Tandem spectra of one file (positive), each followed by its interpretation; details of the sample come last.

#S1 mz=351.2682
55.055  22 "C4H7+"
67.055  38 "C5H7+"
69.071  51 "C5H9+"
79.055  31 "C6H7+"
81.071  59 "C6H9+"
91.055  46 "C7H7+"
93.071  55 "C7H9+"
95.050  24 "C6H7O+"
95.086  59 "C7H11+"
105.070  79 "C8H9+"
107.086  54 "C8H11+"
109.102  46 "C8H13+"
119.086  100 "C9H11+"
121.102  47 "C9H13+"
131.086  34 "C10H11+"
133.101  41 "C10H13+"
135.117  20 "C10H15+"
143.086  22 "C11H11+"
145.101  47 "C11H13+"
147.117  25 "C11H15+"
157.101  34 "C12H13+"
159.117  26 "C12H15+"
161.096  48 "C11H13O+"
171.117  24 "C13H15+"
177.164  18 "C13H21+"
185.133  21 "C14H17+"
209.132  17 "C16H17+"
351.269  28 "C25H35O+ precursor"
ID: Ion formula C25H35O+; adduct and structure open. Likely class: Prenol lipids. Energy setting: 27.5.

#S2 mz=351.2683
55.055  14 "C4H7+"
67.055  32 "C5H7+"
69.071  17 "C5H9+"
79.055  31 "C6H7+"
81.071  88 "C6H9+"
91.055  39 "C7H7+"
93.070  61 "C7H9+"
95.050  15 "C6H7O+"
95.086  58 "C7H11+"
97.065  16 "C6H9O+"
105.070  74 "C8H9+"
107.086  38 "C8H11+"
109.102  33 "C8H13+"
117.070  12 "C9H9+"
119.086  54 "C9H11+"
121.101  41 "C9H13+"
123.117  100 "C9H15+"
131.086  34 "C10H11+"
133.101  44 "C10H13+"
135.081  17 "C9H11O+"
143.086  19 "C11H11+"
145.101  35 "C11H13+"
147.117  15 "C11H15+"
157.101  23 "C12H13+"
159.117  11 "C12H15+"
161.096  32 "C11H13O+"
169.101  14 "C13H13+"
171.117  13 "C13H15+"
ID: Ion formula C25H35O+; adduct and structure open. Likely class: Prenol lipids. Energy setting: 27.5.

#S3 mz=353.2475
55.055  25 "C4H7+"
67.055  39 "C5H7+"
69.071  37 "C5H9+"
81.071  40 "C6H9+"
83.086  39 "C6H11+"
91.055  53 "C7H7+"
93.071  48 "C7H9+"
95.086  55 "C7H11+"
105.070  29 "C8H9+"
107.086  31 "C8H11+"
109.102  31 "C8H13+"
119.086  75 "C9H11+"
120.042  22
121.101  38 "C9H13+"
131.086  36 "C10H11+"
133.101  37 "C10H13+"
135.082  19
137.060  65 "C8H9O2+"
144.081  50
145.102  43 "C11H13+"
157.101  19 "C12H13+"
176.204  19
177.164  33 "C13H21+"
183.117  29 "C14H15+"
189.165  45 "C14H21+"
353.248  100 "C24H33O2+ precursor"
ID: Ion formula C24H33O2+; adduct and structure open. Energy setting: 27.5.

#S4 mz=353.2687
55.055  54 "C4H7+"
57.034  24 "C3H5O+"
67.055  100 "C5H7+"
69.071  56 "C5H9+"
71.086  64 "C5H11+"
79.055  46 "C6H7+"
81.071  100 "C6H9+"
83.086  22 "C6H11+"
91.055  30 "C7H7+"
93.070  55 "C7H9+"
95.086  83 "C7H11+"
97.102  22 "C7H13+"
99.081  48 "C6H11O+"
105.070  22 "C8H9+"
107.086  33 "C8H11+"
109.102  48 "C8H13+"
119.086  18 "C9H11+"
121.102  29 "C9H13+"
123.117  16 "C9H15+"
125.097  15 "C8H13O+"
135.117  27 "C10H15+"
144.081  18
147.117  27 "C11H15+"
163.149  16 "C12H19+"
243.211  18 "C18H27+"
261.221  42 "C18H29O+ (C3H8O3 lost)"
279.232  30 "C18H31O2+ (C3H6O2 lost)"
353.270  75 "C21H37O4+ precursor"
ID: Ion formula C21H37O4+; adduct and structure open. Energy setting: 27.5.

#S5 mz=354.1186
69.034  4
85.029  8 "C4H5O2+"
91.055  4
94.066  4
97.029  3
118.066  7 "C8H8N+"
122.060  5 "C7H8NO+"
146.060  18 "C9H8NO+"
160.051  42
164.071  8 "C9H10NO2+"
174.055  100 "C10H8NO2+"
192.065  39 "C10H10NO3+"
192.078  34 "C11H12O3+•"
354.119  44 "C16H20NO8+ precursor"
ID: Ion formula C16H20NO8+; adduct and structure open. Energy setting: 27.5.

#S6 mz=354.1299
69.034  5 "C4H5O+"
81.034  3
85.029  9 "C4H5O2+"
97.029  4 "C5H5O2+"
118.066  2
146.060  4 "C9H8NO+"
160.051  90 "C8H6N3O+"
164.070  2
174.055  30 "C10H8NO2+"
192.078  100 "C9H10N3O2+"
ID: Ion C15H20N3O7+, likely [M+H]+ of C15H19N3O7; structure open. Energy setting: 27.5.
Chance of each structure for C15H19N3O7 [M+H]+: COC(=O)Nc1nc2ccccc2n1C1OC(CO)C(O)C(O)C1O (in silico): 21% | not listed: 79%

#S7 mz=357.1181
95.013  3
122.037  5
123.044  2
137.060  100 "C8H9O2+"
163.075  2
181.086  2
205.049  2
ID: Ion formula C16H21O9+; adduct and structure open. Energy setting: 27.5.

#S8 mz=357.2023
56.050  5 "C3H6N+"
67.055  11 "C5H7+"
79.055  10 "C6H7+"
81.071  34 "C6H9+"
83.061  29 "C4H7N2+"
84.045  100 "C4H6NO+"
91.055  10 "C7H7+"
93.070  11 "C7H9+"
95.086  11 "C7H11+"
101.071  14 "C4H9N2O+"
102.055  14 "C4H8NO2+"
105.070  16 "C8H9+"
107.086  10 "C8H11+"
119.086  12 "C9H11+"
121.102  13 "C9H13+"
123.045  8 "C7H7O2+"
123.117  11 "C9H15+"
129.066  40 "C5H9N2O2+"
130.050  71 "C5H8NO3+"
137.060  8 "C8H9O2+"
147.077  28 "C5H11N2O3+"
147.117  28 "C11H15+"
151.039  6 "C8H7O3+"
165.128  17 "C11H17O+"
205.086  10
210.149  17 "C12H20NO2+"
228.159  13 "C12H22NO3+"
321.182  13 "C17H25N2O4+ (2 H2O lost)"
ID: Ion C17H29N2O6+, likely [M+H]+ of C17H28N2O6; structure open. Likely class: Carboxylic acids and derivatives. Energy setting: 27.5.

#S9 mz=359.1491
121.029  11 "C7H5O2+"
125.060  9 "C7H9O2+"
181.050  15 "C9H9O4+"
195.081  10 "C14H11O+"
210.068  10 "C14H10O2+•"
221.096  10 "C16H13O+"
223.076  18 "C15H11O2+"
225.091  11 "C15H13O2+"
237.092  10 "C16H13O2+"
239.071  12 "C15H11O3+"
240.078  17 "C15H12O3+•"
249.091  12 "C17H13O2+"
251.070  10
253.086  32 "C16H13O3+"
253.123  10 "C17H17O2+"
255.101  12 "C16H15O3+"
267.102  10 "C17H15O3+ (C3H8O3 lost)"
269.081  13 "C16H13O4+ (C4H10O2 lost)"
281.118  11 "C18H17O3+ (C2H6O3 lost)"
283.097  17 "C17H15O4+ (C3H8O2 lost)"
299.127  13
300.099  17 "C17H16O5+•"
313.107  53 "C18H17O5+ (C2H6O lost)"
313.144  35 "C19H21O4+ (CH2O2 lost)"
327.123  51 "C19H19O5+ (CH4O lost)"
331.153  12 "C19H23O5+ (CO lost)"
341.139  28 "C20H21O5+ (H2O lost)"
359.149  100 "C20H23O6+ precursor"
ID: Ion C20H23O6+, likely [M+H]+ of C20H22O6; structure open. Likely class: 2-arylbenzofuran flavonoids. Energy setting: 27.5.
Chance of each structure for C20H22O6 [M+H]+: COc1cc(-c2cc3cc(CCCO)cc(OC)c3o2)cc(OC)c1O: 44% | not listed: 56%

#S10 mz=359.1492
121.029  24 "C7H5O2+"
153.055  13 "C8H9O3+"
181.050  21 "C9H9O4+"
195.080  12 "C14H11O+"
210.068  13 "C14H10O2+•"
211.075  10 "C14H11O2+"
221.096  16 "C16H13O+"
223.076  19 "C15H11O2+"
237.091  11 "C16H13O2+"
239.071  12 "C15H11O3+"
240.078  31 "C15H12O3+•"
253.086  57 "C16H13O3+"
253.123  19 "C17H17O2+"
255.103  15 "C16H15O3+"
268.073  11 "C16H12O4+•"
269.081  16 "C16H13O4+ (C4H10O2 lost)"
281.081  14 "C17H13O4+ (C3H10O2 lost)"
281.118  19 "C18H17O3+ (C2H6O3 lost)"
283.097  24 "C17H15O4+ (C3H8O2 lost)"
299.128  24 "C18H19O4+ (C2H4O2 lost)"
300.099  14 "C17H16O5+•"
309.113  14 "C19H17O4+ (CH6O2 lost)"
313.107  73 "C18H17O5+ (C2H6O lost)"
313.144  49 "C19H21O4+ (CH2O2 lost)"
327.123  100 "C19H19O5+ (CH4O lost)"
331.154  21 "C19H23O5+ (CO lost)"
341.138  43 "C20H21O5+ (H2O lost)"
359.149  89 "C20H23O6+ precursor"
ID: Ion C20H23O6+, likely [M+H]+ of C20H22O6; structure open. Likely class: 2-arylbenzofuran flavonoids. Energy setting: 27.5.
Chance of each structure for C20H22O6 [M+H]+: COc1cc(-c2cc3cc(CCCO)cc(OC)c3o2)cc(OC)c1O: 44% | not listed: 56%

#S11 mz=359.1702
67.055  4
69.034  3
69.071  2
79.055  6 "C6H7+"
81.071  8 "C6H9+"
85.029  10 "C4H5O2+"
86.097  7
91.055  7 "C7H7+"
93.071  10 "C7H9+"
95.050  3
95.086  4
97.029  4 "C5H5O2+"
105.070  10 "C8H9+"
107.086  29 "C8H11+"
109.102  4 "C8H13+"
119.086  5 "C9H11+"
121.102  5 "C9H13+"
123.045  3
133.101  20 "C10H13+"
137.060  4 "C8H9O2+"
149.096  4
151.112  7 "C10H15O+"
153.055  3
161.096  5 "C11H13O+"
167.107  12 "C10H15O2+"
179.070  4
179.107  19 "C11H15O2+"
197.117  100 "C11H17O3+"
ID: Ion C17H27O8+, likely [M+H]+ of C17H26O8; structure open. Energy setting: 27.5.

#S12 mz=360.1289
70.066  12 "C4H8N+"
79.055  6 "C6H7+"
81.071  9 "C6H9+"
84.045  7 "C4H6NO+"
85.029  6 "C4H5O2+"
87.045  7 "C4H7O2+"
91.055  100 "C7H7+"
97.065  6 "C6H9O+"
99.045  4
111.008  5 "C5H3O3+"
114.055  5 "C5H8NO2+"
115.039  5 "C5H7O3+"
121.065  5 "C8H9O+"
123.044  8 "C7H7O2+"
123.117  5 "C9H15+"
133.050  4
137.060  9 "C8H9O2+"
142.050  5 "C6H8NO3+"
143.034  10 "C6H7O4+"
149.023  63 "C8H5O3+"
156.102  4
163.039  37 "C9H7O3+"
163.075  4 "C10H11O2+"
181.050  16 "C9H9O4+"
191.071  16 "C11H11O3+"
202.108  17 "C9H16NO4+"
208.097  35 "C11H14NO3+"
316.158  4
ID: Ion formula probably C15H22NO9+. Energy setting: 27.5.

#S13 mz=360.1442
70.066  3
91.055  3
117.070  2
119.050  3
121.065  3
123.044  22 "C7H7O2+"
135.081  4 "C9H11O+"
136.076  2
145.065  3
147.044  8 "C9H7O2+"
149.060  3
161.060  3
163.039  2
163.076  12 "C10H11O2+"
165.055  4 "C9H9O3+"
173.060  7 "C11H9O2+"
179.070  5 "C10H11O3+"
190.086  12 "C11H12NO2+"
191.070  62 "C11H11O3+"
203.070  3
208.097  100 "C11H14NO3+"
325.108  5 "C19H17O5+ (H2O + NH3 lost)"
342.135  4 "C19H20NO5+ (H2O lost)"
343.117  2
360.144  26 "C19H22NO6+ precursor"
ID: Ion formula C19H22NO6+; adduct and structure open. Likely class: Flavonoids. Energy setting: 27.5.

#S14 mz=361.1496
70.066  9
79.055  10 "C6H7+"
81.034  16 "C5H5O+"
85.029  16 "C4H5O2+"
86.097  9
91.055  24 "C7H7+"
93.070  12 "C7H9+"
107.050  12 "C7H7O+"
119.050  10 "C8H7O+"
119.073  29
121.065  23 "C8H9O+"
123.044  12 "C7H7O2+"
123.081  9 "C8H11O+"
137.060  100 "C8H9O2+"
139.076  13 "C8H11O2+"
149.060  18 "C9H9O2+"
165.070  15 "C13H9+"
166.050  15
167.071  93 "C9H11O3+"
175.076  9 "C11H11O2+"
183.081  13 "C13H11O+"
199.096  17 "C10H15O4+"
211.075  14 "C14H11O2+"
271.097  48 "C16H15O4+ (H10O5 lost)"
272.104  14 "C16H16O4+•"
297.113  19
316.117  27 "C14H20O8+•"
318.098  10
ID: Ion C16H25O9+, likely [M+H]+ of C16H24O9; structure open. Energy setting: 27.5.
Chance of each structure for C16H24O9 [M+H]+: COc1cc(OC2OC(CO)C(O)C(O)C2O)ccc1CC(O)CO: 21% | COc1cc(CC(O)CO)ccc1OC1OC(CO)C(O)C(O)C1O: 4% | not listed: 75%

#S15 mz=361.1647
79.055  18 "C6H7+"
91.055  31 "C7H7+"
103.055  15 "C8H7+"
105.070  14 "C8H9+"
107.050  43 "C7H7O+"
121.065  23 "C8H9O+"
129.070  33 "C10H9+"
131.086  17 "C10H11+"
137.060  22 "C8H9O2+"
151.075  19 "C9H11O2+"
153.055  17 "C8H9O3+"
157.065  22 "C11H9O+"
161.060  44 "C10H9O2+"
163.075  25 "C10H11O2+"
167.071  73 "C9H11O3+"
174.068  15 "C11H10O2+•"
181.086  100 "C10H13O3+"
189.091  80 "C12H13O2+"
195.081  15 "C14H11O+"
207.102  16 "C12H15O3+"
225.091  21 "C15H13O2+"
253.086  19
257.118  17 "C16H17O3+"
283.097  19 "C17H15O4+ (C3H10O2 lost)"
285.112  30 "C17H17O4+ (C3H8O2 lost)"
315.122  20 "C18H19O5+ (C2H6O lost)"
317.138  20 "C18H21O5+ (C2H4O lost)"
361.162  29 "C20H25O6+ precursor"
ID: Ion formula C20H25O6+; adduct and structure open. Energy setting: 27.5.

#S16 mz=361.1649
79.055  14 "C6H7+"
91.055  31 "C7H7+"
93.070  15 "C7H9+"
105.070  12 "C8H9+"
107.050  31 "C7H7O+"
121.065  22 "C8H9O+"
129.070  30 "C10H9+"
137.060  24 "C8H9O2+"
151.076  22 "C9H11O2+"
153.055  15 "C8H9O3+"
157.065  23 "C11H9O+"
161.060  42 "C10H9O2+"
163.075  23 "C10H11O2+"
167.071  72 "C9H11O3+"
174.068  15 "C11H10O2+•"
181.086  100 "C10H13O3+"
189.091  72 "C12H13O2+"
195.080  14 "C14H11O+"
197.096  12 "C14H13O+"
225.091  20 "C15H13O2+"
253.086  20
257.118  19 "C16H17O3+"
283.097  15 "C17H15O4+ (C3H10O2 lost)"
283.133  12 "C18H19O3+ (C2H6O3 lost)"
285.112  36 "C17H17O4+ (C3H8O2 lost)"
315.122  18
317.139  19 "C18H21O5+ (C2H4O lost)"
361.166  16 "C20H25O6+ precursor"
ID: Ion formula C20H25O6+; adduct and structure open. Energy setting: 27.5.

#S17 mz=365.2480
57.034  25 "C3H5O+"
67.055  52 "C5H7+"
69.071  29 "C5H9+"
79.055  41 "C6H7+"
81.071  39 "C6H9+"
85.066  25 "C5H9O+"
91.055  56 "C7H7+"
93.071  53 "C7H9+"
95.050  58 "C6H7O+"
95.086  28 "C7H11+"
105.070  62 "C8H9+"
107.086  37 "C8H11+"
109.065  32 "C7H9O+"
109.102  28 "C8H13+"
113.060  52 "C6H9O2+"
119.086  65 "C9H11+"
121.102  35 "C9H13+"
131.086  47 "C10H11+"
133.101  29 "C10H13+"
143.086  25 "C11H11+"
145.101  43 "C11H13+"
157.101  36 "C12H13+"
159.117  24 "C12H15+"
171.117  25 "C13H15+"
173.133  44 "C13H17+"
291.197  56
347.238  29 "C25H31O+ (H2O lost)"
365.248  100 "C25H33O2+ precursor"
ID: Ion formula C25H33O2+; adduct and structure open. Energy setting: 27.5.

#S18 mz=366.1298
57.034  4
60.045  7 "C2H6NO+"
61.029  2
69.034  9 "C4H5O+"
71.050  3
99.045  2
106.065  3
116.050  4 "C8H6N+"
118.053  3
133.076  11 "C8H9N2+"
143.061  2
145.076  15 "C9H9N2+"
161.071  3
163.087  16 "C9H11N2O+"
175.087  4
177.066  3
189.066  9 "C10H9N2O2+"
201.103  3
207.077  100 "C10H11N2O3+"
232.072  13 "C11H10N3O3+"
279.134  6 "C14H19N2O4+ (C2HNO3 lost)"
305.114  3
323.124  46 "C15H19N2O6+ (HNCO lost)"
348.119  5 "C16H18N3O6+ (H2O lost)"
366.130  52 "C16H20N3O7+ precursor"
ID: Ion C16H20N3O7+, likely [M+H]+ of C16H19N3O7; structure open. Energy setting: 27.5.

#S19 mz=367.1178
67.055  5 "C5H7+"
79.055  3
81.071  5 "C6H9+"
91.055  3
93.070  2
95.086  2
105.034  2
105.070  2
123.044  100 "C7H7O2+"
135.044  5 "C8H7O2+"
139.039  2
147.044  5 "C9H7O2+"
163.039  6 "C9H7O3+"
200.047  3
215.070  6 "C13H11O3+"
217.085  2
229.086  7 "C14H13O3+"
245.081  3
257.081  14 "C15H13O4+"
323.092  6 "C19H15O5+ (C2H4O lost)"
325.107  3
349.106  2
367.118  21 "C21H19O6+ precursor"
ID: Ion formula C21H19O6+; adduct and structure open. Energy setting: 27.5.

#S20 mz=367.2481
55.019  12 "C3H3O+"
55.055  33 "C4H7+"
57.034  21 "C3H5O+"
67.055  61 "C5H7+"
69.071  42 "C5H9+"
71.086  24 "C5H11+"
79.055  45 "C6H7+"
81.071  71 "C6H9+"
83.086  16 "C6H11+"
91.055  37 "C7H7+"
93.070  39 "C7H9+"
95.050  17 "C6H7O+"
95.086  33 "C7H11+"
97.065  18 "C6H9O+"
99.081  19 "C6H11O+"
105.070  40 "C8H9+"
107.086  30 "C8H11+"
109.065  12 "C7H9O+"
109.101  27 "C8H13+"
119.086  24 "C9H11+"
121.102  16 "C9H13+"
131.086  12 "C10H11+"
133.101  27 "C10H13+"
147.117  14 "C11H15+"
149.096  11 "C10H13O+"
275.201  51 "C18H27O2+ (C3H8O3 lost)"
293.211  100 "C18H29O3+ (C3H6O2 lost)"
367.250  54 "C21H35O5+ precursor"
ID: Ion formula C21H35O5+; adduct and structure open. Energy setting: 27.5.

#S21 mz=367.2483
55.019  7 "C3H3O+"
55.055  24 "C4H7+"
57.034  11 "C3H5O+"
67.055  28 "C5H7+"
69.071  26 "C5H9+"
71.086  28 "C5H11+"
79.055  21 "C6H7+"
81.034  5 "C5H5O+"
81.071  25 "C6H9+"
83.050  5 "C5H7O+"
83.086  8 "C6H11+"
91.055  12 "C7H7+"
93.070  17 "C7H9+"
95.050  6 "C6H7O+"
95.086  13 "C7H11+"
97.102  9 "C7H13+"
99.081  23 "C6H11O+"
105.071  11 "C8H9+"
107.086  12 "C8H11+"
109.102  9 "C8H13+"
119.086  7 "C9H11+"
121.101  6 "C9H13+"
125.096  8 "C8H13O+"
133.101  7 "C10H13+"
145.101  5 "C11H13+"
275.201  13 "C18H27O2+ (C3H8O3 lost)"
293.211  100 "C18H29O3+ (C3H6O2 lost)"
367.250  26 "C21H35O5+ precursor"
ID: Ion formula C21H35O5+; adduct and structure open. Energy setting: 27.5.

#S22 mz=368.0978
85.029  6 "C4H5O2+"
132.045  8 "C8H6NO+"
178.050  62 "C9H8NO3+"
206.045  100 "C10H8NO4+"
ID: Ion formula C16H18NO9+; adduct and structure open. Energy setting: 27.5.

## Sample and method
Source given for the study: Saraca dives
Acquired on: Q Exactive
Data set: Reference metabolome of Saraca dives, several tissues, redundant spectra removed
